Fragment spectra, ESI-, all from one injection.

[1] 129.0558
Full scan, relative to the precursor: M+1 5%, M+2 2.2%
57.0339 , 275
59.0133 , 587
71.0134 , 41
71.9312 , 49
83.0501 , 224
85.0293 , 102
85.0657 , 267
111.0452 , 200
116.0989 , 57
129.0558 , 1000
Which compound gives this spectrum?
Ion formula C6H9O3-; adduct and structure open. Retention time: 33.2 min.
Assigned peaks: 57.0339 C3H5O- (C3H4O2 lost) | 59.0133 C2H3O2- (C4H6O lost) | 71.0134 C3H3O2- (C3H6O lost) | 83.0501 C5H7O- (CH2O2 lost) | 85.0293 C4H5O2- (C2H4O lost) | 85.0657 C5H9O- (CO2 lost) | 111.0452 C6H7O2- (H2O lost) | 129.0558 precursor

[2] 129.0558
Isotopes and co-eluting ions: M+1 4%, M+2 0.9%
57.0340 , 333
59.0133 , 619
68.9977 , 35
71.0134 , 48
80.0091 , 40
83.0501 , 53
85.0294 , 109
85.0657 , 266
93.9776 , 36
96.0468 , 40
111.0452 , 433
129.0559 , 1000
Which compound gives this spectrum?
Ion formula C6H9O3-; adduct and structure open. Retention time: 33.5 min.
Assigned peaks: 57.0340 C3H5O- (C3H4O2 lost) | 59.0133 C2H3O2- (C4H6O lost) | 68.9977 C3HO2- (C3H8O lost) | 71.0134 C3H3O2- (C3H6O lost) | 83.0501 C5H7O- (CH2O2 lost) | 85.0294 C4H5O2- (C2H4O lost) | 85.0657 C5H9O- (CO2 lost) | 111.0452 C6H7O2- (H2O lost) | 129.0559 precursor

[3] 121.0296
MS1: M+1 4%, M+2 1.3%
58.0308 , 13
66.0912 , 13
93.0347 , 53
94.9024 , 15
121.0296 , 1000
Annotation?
Ion formula C7H5O2-; adduct and structure open. Retention time: 34.1 min.
Assigned peaks: 93.0347 C6H5O- (CO lost) | 121.0296 precursor

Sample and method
Source: Mus musculus
Acquired on: Thermo Exactive Plus Orbitrap
Sample metadata: time: 9 h; material: bone marrow-derived macrophages; method: HILIC, negative mode; genotype: wild type; treatment: medium control (no LPS, complete medium); chromatography: HILIC; XBridge BEH Amide (150 x 2.1mm, 2.5um)
Dataset: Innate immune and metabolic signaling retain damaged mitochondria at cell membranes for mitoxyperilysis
